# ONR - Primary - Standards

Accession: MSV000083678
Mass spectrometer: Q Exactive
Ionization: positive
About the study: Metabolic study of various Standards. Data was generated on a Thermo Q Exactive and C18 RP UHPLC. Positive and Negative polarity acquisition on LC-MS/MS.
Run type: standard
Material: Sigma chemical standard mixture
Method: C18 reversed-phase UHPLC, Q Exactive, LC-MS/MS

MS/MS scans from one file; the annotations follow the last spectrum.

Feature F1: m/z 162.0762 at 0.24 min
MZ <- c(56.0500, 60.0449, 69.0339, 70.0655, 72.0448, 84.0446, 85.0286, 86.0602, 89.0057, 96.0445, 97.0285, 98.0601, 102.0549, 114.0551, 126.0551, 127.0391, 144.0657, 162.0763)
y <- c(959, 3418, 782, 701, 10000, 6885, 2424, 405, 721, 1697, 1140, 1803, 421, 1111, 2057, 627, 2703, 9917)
assignment <- c("C3H6N+ (C3H6O4 lost)", "C2H6NO+ (C4H6O3 lost)", "C4H5O+ (C2H7NO3 lost)", "C4H8N+ (C2H4O4 lost)", "C3H6NO+ (C3H6O3 lost)", "C4H6NO+ (C2H6O3 lost)", "C4H5O2+ (C2H7NO2 lost)", "C4H8NO+ (C2H4O3 lost)", NA, "C5H6NO+ (CH6O3 lost)", "C5H5O2+ (CH7NO2 lost)", "C5H8NO+ (CH2O2 + H2O lost)", "C4H8NO2+ (C2H4O2 lost)", "C5H8NO2+ (CH4O2 lost)", "C6H8NO2+ (2 H2O lost)", "C6H7O3+ (H2O + NH3 lost)", "C6H10NO3+ (H2O lost)", "C6H12NO4+ precursor")
Feature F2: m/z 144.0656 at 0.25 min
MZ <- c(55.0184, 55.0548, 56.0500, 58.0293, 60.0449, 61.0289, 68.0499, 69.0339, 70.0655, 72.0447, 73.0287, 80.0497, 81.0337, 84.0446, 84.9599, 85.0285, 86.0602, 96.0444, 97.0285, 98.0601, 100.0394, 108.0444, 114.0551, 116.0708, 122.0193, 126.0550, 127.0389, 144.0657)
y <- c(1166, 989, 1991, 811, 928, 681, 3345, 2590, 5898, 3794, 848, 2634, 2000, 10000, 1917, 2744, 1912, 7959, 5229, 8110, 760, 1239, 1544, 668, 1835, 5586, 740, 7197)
assignment <- c("C3H3O+ (C3H7NO2 lost)", NA, "C3H6N+ (C3H4O3 lost)", "C2H4NO+ (C4H6O2 lost)", "C2H6NO+ (C4H4O2 lost)", NA, "C4H6N+ (C2H4O3 lost)", "C4H5O+ (C2H5NO2 lost)", "C4H8N+ (C2H2O3 lost)", "C3H6NO+ (C3H4O2 lost)", "C3H5O2+ (C3H5NO lost)", "C5H6N+ (CH2O2 + H2O lost)", "C5H5O+ (CH5NO2 lost)", "C4H6NO+ (C2H4O2 lost)", NA, NA, "C4H8NO+ (C2H2O2 lost)", "C5H6NO+ (CH4O2 lost)", "C5H5O2+ (CH5NO lost)", "C5H8NO+ (CH2O2 lost)", "C4H6NO2+ (C2H4O lost)", "C6H6NO+ (2 H2O lost)", "C5H8NO2+ (CH2O lost)", NA, NA, "C6H8NO2+ (H2O lost)", NA, "C6H10NO3+ precursor")
Feature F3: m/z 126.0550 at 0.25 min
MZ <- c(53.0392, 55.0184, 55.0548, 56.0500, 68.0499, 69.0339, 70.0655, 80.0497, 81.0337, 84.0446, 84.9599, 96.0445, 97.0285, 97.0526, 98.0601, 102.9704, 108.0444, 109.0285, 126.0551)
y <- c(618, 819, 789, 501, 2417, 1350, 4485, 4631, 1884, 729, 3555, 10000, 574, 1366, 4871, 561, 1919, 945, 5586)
assignment <- c("C4H5+ (C2H3NO2 lost)", "C3H3O+ (C3H5NO lost)", "C4H7+ (C2HNO2 lost)", "C3H6N+ (C3H2O2 lost)", "C4H6N+ (C2H2O2 lost)", "C4H5O+ (C2H3NO lost)", "C4H8N+ (C2O2 lost)", "C5H6N+ (CH2O2 lost)", "C5H5O+ (CH3NO lost)", "C4H6NO+ (C2H2O lost)", NA, "C5H6NO+ (CH2O lost)", "C5H5O2+ (CH3N lost)", NA, "C5H8NO+ (CO lost)", NA, "C6H6NO+ (H2O lost)", "C6H5O2+ (NH3 lost)", "C6H8NO2+ precursor")
Feature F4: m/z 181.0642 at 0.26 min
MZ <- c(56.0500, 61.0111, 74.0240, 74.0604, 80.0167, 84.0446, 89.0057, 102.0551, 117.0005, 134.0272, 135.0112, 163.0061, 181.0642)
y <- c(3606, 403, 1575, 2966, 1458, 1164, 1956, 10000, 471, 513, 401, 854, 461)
assignment <- c("C3H6N+ (C2H7NO3S lost)", "C2H5S+ (C3H8N2O3 lost)", "C2H4NO2+ (C3H9NOS lost)", "C3H8NO+ (C2H5NO2S lost)", "CH6NOS+ (C4H7NO2 lost)", "C4H6NO+ (CH7NO2S lost)", "C3H5OS+ (C2H8N2O2 lost)", "C4H8NO2+ (CH5NOS lost)", "C4H5O2S+ (CH8N2O lost)", "C4H8NO2S+ (CH5NO lost)", "C4H7O3S+ (CH6N2 lost)", NA, "C5H13N2O3S+ precursor")
Feature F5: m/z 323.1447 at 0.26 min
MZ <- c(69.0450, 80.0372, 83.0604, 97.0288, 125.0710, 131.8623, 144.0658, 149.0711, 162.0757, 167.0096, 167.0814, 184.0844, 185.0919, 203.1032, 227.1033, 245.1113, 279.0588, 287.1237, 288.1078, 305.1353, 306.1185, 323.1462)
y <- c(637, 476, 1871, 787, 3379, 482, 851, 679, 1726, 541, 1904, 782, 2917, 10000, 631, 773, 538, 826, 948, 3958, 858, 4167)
assignment <- c("C3H5N2+", NA, "C4H7N2+", "C5H5O2+", "C6H9N2O+ (C6H14O7 lost)", NA, "C6H10NO3+ (C6H13NO5 lost)", "C8H9N2O+ (C4H14O7 lost)", "C6H12NO4+ (C6H11NO4 lost)", NA, "C8H11N2O2+ (C4H12O6 lost)", NA, "C8H13N2O3+ (C4H10O5 lost)", "C8H15N2O4+ (C4H8O4 lost)", "C10H15N2O4+ (C2H8O4 lost)", NA, NA, "C12H19N2O6+ (2 H2O lost)", "C12H18NO7+ (H2O + NH3 lost)", "C12H21N2O7+ (H2O lost)", "C12H20NO8+ (NH3 lost)", "C12H23N2O8+ precursor")
Feature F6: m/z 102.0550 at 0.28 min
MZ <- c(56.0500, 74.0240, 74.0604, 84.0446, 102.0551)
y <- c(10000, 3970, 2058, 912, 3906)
assignment <- c("C3H6N+ (CH2O2 lost)", "C2H4NO2+ (C2H4 lost)", "C3H8NO+ (CO lost)", "C4H6NO+ (H2O lost)", "C4H8NO2+ precursor")
Feature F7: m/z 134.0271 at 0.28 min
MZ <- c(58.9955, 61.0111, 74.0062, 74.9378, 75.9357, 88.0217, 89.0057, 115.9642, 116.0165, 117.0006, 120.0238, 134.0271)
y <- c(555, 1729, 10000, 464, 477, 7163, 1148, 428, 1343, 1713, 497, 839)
assignment <- c("C2H3S+ (C2H5NO2 lost)", "C2H5S+ (C2H3NO2 lost)", "C2H4NS+ (C2H4O2 lost)", NA, NA, "C3H6NS+ (CH2O2 lost)", "C3H5OS+ (CH3NO lost)", NA, "C4H6NOS+ (H2O lost)", "C4H5O2S+ (NH3 lost)", NA, "C4H8NO2S+ precursor")
Feature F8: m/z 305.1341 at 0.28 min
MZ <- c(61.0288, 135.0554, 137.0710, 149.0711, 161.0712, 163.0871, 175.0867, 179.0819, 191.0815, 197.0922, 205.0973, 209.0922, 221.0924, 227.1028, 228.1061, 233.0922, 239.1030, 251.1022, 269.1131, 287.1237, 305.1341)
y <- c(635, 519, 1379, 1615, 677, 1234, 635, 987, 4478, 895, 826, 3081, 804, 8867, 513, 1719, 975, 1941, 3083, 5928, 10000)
assignment <- c("C2H5O2+", "C7H7N2O+ (C5H14O6 lost)", "C7H9N2O+ (C5H12O6 lost)", "C8H9N2O+ (C4H12O6 lost)", "C9H9N2O+ (C3H12O6 lost)", "C9H11N2O+ (C3H10O6 lost)", "C10H11N2O+ (C2H10O6 lost)", "C9H11N2O2+ (C3H10O5 lost)", "C10H11N2O2+ (C2H10O5 lost)", "C9H13N2O3+ (C3H8O4 lost)", "C11H13N2O2+ (CH8O5 lost)", "C10H13N2O3+ (C2H8O4 lost)", "C11H13N2O3+ (CH8O4 lost)", "C10H15N2O4+ (C2H6O3 lost)", NA, "C12H13N2O3+ (H8O4 lost)", "C11H15N2O4+ (CH6O3 lost)", "C12H15N2O4+ (3 H2O lost)", "C12H17N2O5+ (2 H2O lost)", "C12H19N2O6+ (H2O lost)", "C12H21N2O7+ precursor")

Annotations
F1 (162.0762): Ion formula C6H12NO4+; adduct and structure open. Likely class: Organooxygen compounds.
F2 (144.0656): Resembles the [M+H-2H2O]+ spectrum of N-acetylglucosamine (CC(O)=NC1C(O)OC(CO)C(O)C1O, m/z 186.0761); the precursor differs by -C2H2O. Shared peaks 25, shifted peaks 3. That gives C6H10NO3+. The formula is firmer than the structure. Co-elutes with F1, which gives this ion as a fragment: possibly formed in the source.
F3 (126.0550): Ion formula C6H8NO2+; adduct and structure open. May be an in-source fragment. Possibly an in-source product of F1.
F4 (181.0642): Ion formula C5H13N2O3S+; adduct and structure open. Likely class: Carboxylic acids and derivatives.
F5 (323.1447): Ion formula C12H23N2O8+; adduct and structure open. Likely class: Organooxygen compounds.
Candidates, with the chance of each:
Glycan Chitobiose, NC1C(OC2C(CO)OC(O)C(N)C2O)OC(CO)C(O)C1O as [M+H-H2O]+, p=30%
OCC(O)C(O)C(O)C1C=NC(C(O)C(O)C(O)CO)C=N1 as [M+H]+, p=6%
lactosediamine, NC(C=O)C(O)C(OC1OC(CO)C(O)C(O)C1N)C(O)CO as [M+H-H2O]+, p=4%
something else, p=60%
F6 (102.0550): Ion formula C4H8NO2+; adduct and structure open. Likely class: Carboxylic acids and derivatives.
F7 (134.0271): Ion formula C4H8NO2S+; adduct and structure open. May be an in-source fragment.
F8 (305.1341): Ion formula C12H21N2O7+; adduct and structure open. Likely class: Diazines.
